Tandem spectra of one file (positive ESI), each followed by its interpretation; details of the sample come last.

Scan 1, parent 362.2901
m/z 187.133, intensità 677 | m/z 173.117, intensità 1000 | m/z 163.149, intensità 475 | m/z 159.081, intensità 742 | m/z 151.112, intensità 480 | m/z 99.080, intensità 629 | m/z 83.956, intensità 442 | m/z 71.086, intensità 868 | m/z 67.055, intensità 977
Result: The ion is C19H40NO5+. Likely class: Glycerolipids. (p = 0.97). It comes off at 5.1 min.
Peak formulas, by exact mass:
  67.055: C5H7+
  71.086: C5H11+
  99.080: C6H11O+
  151.112: C10H15O+
  159.081: C11H11O+
  163.149: C12H19+
  173.117: C9H17O3+
  187.133: C10H19O3+

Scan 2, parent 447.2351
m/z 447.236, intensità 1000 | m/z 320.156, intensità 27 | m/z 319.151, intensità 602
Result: The ion is C23H36NaO7+. Likely class: Prenol lipids. (p = 0.94). It comes off at 5.1 min.
Peak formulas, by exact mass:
  319.151: C16H24NaO5+
  447.236: C23H36NaO7+ (precursor)

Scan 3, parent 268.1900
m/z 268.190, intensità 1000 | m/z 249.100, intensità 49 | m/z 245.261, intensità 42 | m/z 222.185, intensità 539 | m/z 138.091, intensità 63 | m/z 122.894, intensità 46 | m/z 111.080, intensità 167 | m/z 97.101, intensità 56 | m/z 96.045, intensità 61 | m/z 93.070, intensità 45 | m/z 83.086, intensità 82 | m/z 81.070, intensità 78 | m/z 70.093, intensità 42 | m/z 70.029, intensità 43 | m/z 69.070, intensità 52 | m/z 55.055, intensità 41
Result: Likely formula C15H25NO3 ([M+H]+, ion C15H26NO3+). Likely class: Carboxylic acids and derivatives. (p = 0.82). It comes off at 5.5 min.
Peak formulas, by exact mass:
  55.055: C4H7+
  69.070: C5H9+
  70.029: C3H4NO+
  81.070: C6H9+
  83.086: C6H11+
  93.070: C7H9+
  96.045: C5H6NO+
  97.101: C7H13+
  111.080: C7H11O+
  138.091: C8H12NO+
  222.185: C14H24NO+
  268.190: C15H26NO3+ (precursor)

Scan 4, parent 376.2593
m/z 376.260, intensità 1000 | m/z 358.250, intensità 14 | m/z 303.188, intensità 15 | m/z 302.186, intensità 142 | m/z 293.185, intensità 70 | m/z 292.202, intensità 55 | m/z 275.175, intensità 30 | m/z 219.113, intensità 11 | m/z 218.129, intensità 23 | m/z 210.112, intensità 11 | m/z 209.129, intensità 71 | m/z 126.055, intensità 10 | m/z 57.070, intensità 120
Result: The ion is C21H34N3O3+. Likely class: Benzene and substituted derivatives. (p = 0.97). It comes off at 5.3 min.
Peak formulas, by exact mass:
  57.070: C4H9+
  126.055: C6H8NO2+
  209.129: C11H17N2O2+
  210.112: C11H16NO3+
  218.129: C12H16N3O+
  219.113: C12H15N2O2+
  275.175: C16H23N2O2+
  292.202: C16H26N3O2+
  293.185: C16H25N2O3+
  302.186: C17H24N3O2+
  358.250: C21H32N3O2+
  376.260: C21H34N3O3+ (precursor)

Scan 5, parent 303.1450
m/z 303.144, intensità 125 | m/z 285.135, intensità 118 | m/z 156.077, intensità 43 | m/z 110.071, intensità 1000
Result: Likely formula C15H18N4O3 ([M+H]+, ion C15H19N4O3+). Likely class: Carboxylic acids and derivatives. (p = 0.98). It comes off at 0.4 min.
Peak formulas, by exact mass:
  110.071: C5H8N3+
  156.077: C6H10N3O2+
  285.135: C15H17N4O2+
  303.144: C15H19N4O3+ (precursor)
Candidates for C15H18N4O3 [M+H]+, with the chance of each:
  Histidinyl-Phenylalanine, NC(Cc1cnc[nH]1)C(=O)NC(Cc1ccccc1)C(=O)O, p=0.18
  Phe-his, NC(Cc1ccccc1)C(=O)NC(Cc1cnc[nH]1)C(=O)O, p=0.04
  not listed, p=0.78

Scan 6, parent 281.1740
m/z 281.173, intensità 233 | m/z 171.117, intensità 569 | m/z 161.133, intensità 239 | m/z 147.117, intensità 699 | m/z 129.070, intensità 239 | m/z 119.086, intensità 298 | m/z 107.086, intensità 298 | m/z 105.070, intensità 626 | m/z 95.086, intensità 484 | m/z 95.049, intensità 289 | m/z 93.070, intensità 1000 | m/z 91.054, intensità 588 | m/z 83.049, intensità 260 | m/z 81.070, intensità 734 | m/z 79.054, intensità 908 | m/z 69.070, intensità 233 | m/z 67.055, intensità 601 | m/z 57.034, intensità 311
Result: The ion is C16H25O4+. (p = 1.00). It comes off at 4.5 min.
Peak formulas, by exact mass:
  57.034: C3H5O+
  67.055: C5H7+
  69.070: C5H9+
  79.054: C6H7+
  81.070: C6H9+
  83.049: C5H7O+
  91.054: C7H7+
  93.070: C7H9+
  95.049: C6H7O+
  95.086: C7H11+
  105.070: C8H9+
  107.086: C8H11+
  119.086: C9H11+
  129.070: C10H9+
  147.117: C11H15+
  161.133: C12H17+
  171.117: C13H15+
  281.173: C16H25O4+ (precursor)

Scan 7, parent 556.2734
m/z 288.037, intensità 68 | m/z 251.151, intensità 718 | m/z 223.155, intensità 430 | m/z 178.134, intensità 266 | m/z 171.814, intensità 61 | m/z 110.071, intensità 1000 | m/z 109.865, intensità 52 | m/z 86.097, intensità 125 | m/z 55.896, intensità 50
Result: The ion is C23H38N7O9+. Likely class: Polypeptides. (p = 0.99). It comes off at 0.4 min.
Peak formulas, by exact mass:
  86.097: C5H12N+
  110.071: C5H8N3+
  178.134: C10H16N3+
  251.151: C12H19N4O2+
  288.037: C11H6N5O5+

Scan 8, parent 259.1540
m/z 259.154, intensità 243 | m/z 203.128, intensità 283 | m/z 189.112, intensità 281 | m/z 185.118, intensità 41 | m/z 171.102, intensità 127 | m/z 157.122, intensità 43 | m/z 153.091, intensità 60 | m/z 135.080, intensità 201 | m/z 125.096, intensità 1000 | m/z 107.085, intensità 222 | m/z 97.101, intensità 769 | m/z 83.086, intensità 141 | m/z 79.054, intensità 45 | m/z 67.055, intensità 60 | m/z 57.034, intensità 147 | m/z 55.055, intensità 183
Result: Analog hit: Diethyl 2-methyl-3-oxosuccinate | CCOC(=O)C(=O)C(C)C(=O)OCC | [M+H]+ | delta +56.0626 | +C4H8. Formula C13H22O5, [M+H]+. The scaffold is a hypothesis. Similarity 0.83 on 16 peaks. It comes off at 3.8 min.
Peak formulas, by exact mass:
  55.055: C4H7+
  57.034: C3H5O+
  67.055: C5H7+
  79.054: C6H7+
  83.086: C6H11+
  97.101: C7H13+
  107.085: C8H11+
  125.096: C8H13O+
  135.080: C9H11O+
  153.091: C9H13O2+
  157.122: C9H17O2+
  185.118: C10H17O3+
  203.128: C10H19O4+
  259.154: C13H23O5+ (precursor)

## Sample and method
Sample origin: Mus musculus
MS platform: Q Exactive
Preparation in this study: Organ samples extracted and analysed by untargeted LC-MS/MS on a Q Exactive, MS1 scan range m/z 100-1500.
Run details: sex: female; material: trachea
Dataset: ABX 3D Mouse Plates 22-28
Accession: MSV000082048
